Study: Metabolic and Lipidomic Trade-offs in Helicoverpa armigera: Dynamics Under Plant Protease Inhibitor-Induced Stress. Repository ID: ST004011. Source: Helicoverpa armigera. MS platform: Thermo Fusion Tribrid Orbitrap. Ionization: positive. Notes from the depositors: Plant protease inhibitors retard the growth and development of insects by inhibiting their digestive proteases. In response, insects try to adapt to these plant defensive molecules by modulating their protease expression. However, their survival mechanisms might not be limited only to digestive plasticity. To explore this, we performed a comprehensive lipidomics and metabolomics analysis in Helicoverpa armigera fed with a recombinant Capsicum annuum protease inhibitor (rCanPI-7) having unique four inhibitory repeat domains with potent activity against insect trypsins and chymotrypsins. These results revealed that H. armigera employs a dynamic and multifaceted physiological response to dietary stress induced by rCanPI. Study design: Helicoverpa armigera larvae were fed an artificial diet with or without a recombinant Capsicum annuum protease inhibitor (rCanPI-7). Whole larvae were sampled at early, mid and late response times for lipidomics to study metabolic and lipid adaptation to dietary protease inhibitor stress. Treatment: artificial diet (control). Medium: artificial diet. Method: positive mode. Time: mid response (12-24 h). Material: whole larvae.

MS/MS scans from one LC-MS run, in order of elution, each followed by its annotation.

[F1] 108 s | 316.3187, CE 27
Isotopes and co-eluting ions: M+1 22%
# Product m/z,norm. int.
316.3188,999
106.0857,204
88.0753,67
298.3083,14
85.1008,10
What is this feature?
The ion is C19H42NO2+.
Peak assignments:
- 85.1008: C6H13+
- 298.3083: C19H40NO+ (loss of H2O)
- 316.3188: precursor

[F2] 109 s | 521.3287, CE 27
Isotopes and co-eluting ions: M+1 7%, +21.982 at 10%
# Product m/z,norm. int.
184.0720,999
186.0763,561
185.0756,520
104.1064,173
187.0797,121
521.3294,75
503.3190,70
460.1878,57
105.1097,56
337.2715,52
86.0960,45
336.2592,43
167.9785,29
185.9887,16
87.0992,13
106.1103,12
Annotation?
No confident match or formula.

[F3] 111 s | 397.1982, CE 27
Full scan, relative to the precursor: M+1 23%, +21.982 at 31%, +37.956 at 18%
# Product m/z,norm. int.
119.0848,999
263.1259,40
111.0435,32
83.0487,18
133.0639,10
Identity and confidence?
The ion is C24H29O5+.
Structure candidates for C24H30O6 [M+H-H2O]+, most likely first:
- Dimethyldibenzylidene sorbitol, Cc1ccc(C2OC3COC(c4ccc(C)c(C)c4)OC3C(C(O)CO)O2)cc1C, p=0.21
- Cc1ccc(C)c(C2OC3COC(c4cc(C)ccc4C)OC3C(C(O)CO)O2)c1, p=0.07
- something else, p=0.72
Peak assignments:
- 119.0848: C9H11+

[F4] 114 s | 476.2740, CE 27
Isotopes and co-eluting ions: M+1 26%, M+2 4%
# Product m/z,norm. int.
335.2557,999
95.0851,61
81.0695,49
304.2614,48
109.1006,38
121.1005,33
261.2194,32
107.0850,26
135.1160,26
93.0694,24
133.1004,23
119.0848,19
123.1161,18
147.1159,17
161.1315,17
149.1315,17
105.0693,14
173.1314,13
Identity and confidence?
Fragments are those of a lysophosphatidylethanolamine. Mass fits LPE 18:3, C23H42NO7P, as [M+H]+.
Peak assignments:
- 81.0695: C6H9+
- 95.0851: C7H11+
- 304.2614: C20H34NO+
- 335.2557: C21H35O3+

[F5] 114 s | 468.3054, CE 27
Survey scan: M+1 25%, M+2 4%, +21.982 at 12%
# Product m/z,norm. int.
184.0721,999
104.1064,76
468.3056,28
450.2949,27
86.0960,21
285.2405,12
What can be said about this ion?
[M+H]+ of LPC 14:0, C22H46NO7P (rule-based lipid annotation).
Peak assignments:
- 104.1064: C5H14NO+
- 184.0721: C5H15NO4P+
- 468.3056: precursor

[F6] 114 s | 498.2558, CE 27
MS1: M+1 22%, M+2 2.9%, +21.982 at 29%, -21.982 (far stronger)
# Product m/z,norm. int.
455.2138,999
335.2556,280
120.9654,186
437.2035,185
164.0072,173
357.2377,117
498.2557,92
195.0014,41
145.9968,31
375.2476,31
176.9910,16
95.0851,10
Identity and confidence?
Lipid LPE 18:3 (C23H42NO7P, [M+Na]+); chains and positions are not fixed. Another ion of the same compound would help confirm this.
Peak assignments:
- 164.0072: C2H8NNaO4P+
- 195.0014: C3H9NaO6P+
- 357.2377: C21H34NaO3+
- 437.2035: C21H35NaO6P+ (loss of C2H7NO)
- 455.2138: C21H37NaO7P+ (loss of C2H5N)
- 498.2557: precursor

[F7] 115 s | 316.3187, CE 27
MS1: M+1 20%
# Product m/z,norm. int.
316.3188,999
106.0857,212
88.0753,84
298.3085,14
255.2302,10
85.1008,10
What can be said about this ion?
The ion is C19H42NO2+.
Peak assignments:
- 85.1008: C6H13+
- 298.3085: C19H40NO+ (loss of H2O)
- 316.3188: precursor

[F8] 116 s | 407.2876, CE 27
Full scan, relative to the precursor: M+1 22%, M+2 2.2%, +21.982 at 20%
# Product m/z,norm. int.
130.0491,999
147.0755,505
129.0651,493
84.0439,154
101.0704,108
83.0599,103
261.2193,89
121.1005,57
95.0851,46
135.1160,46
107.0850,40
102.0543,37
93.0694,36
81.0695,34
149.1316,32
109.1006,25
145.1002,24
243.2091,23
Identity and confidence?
[M+H]+ of FA 18:3 amide of glutamine, C23H38N2O4; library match, given at the level the spectrum supports. (N-acyl amide).
Peak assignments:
- 81.0695: C6H9+
- 83.0599: C4H7N2+
- 84.0439: C4H6NO+
- 93.0694: C7H9+
- 95.0851: C7H11+
- 101.0704: C4H9N2O+
- 102.0543: C4H8NO2+
- 107.0850: C8H11+
- 109.1006: C8H13+
- 121.1005: C9H13+
- 129.0651: C5H9N2O2+
- 130.0491: C5H8NO3+
- 135.1160: C10H15+
- 145.1002: C11H13+
- 147.0755: C5H11N2O3+
- 149.1316: C11H17+
- 243.2091: C18H27+
- 261.2193: C18H29O+
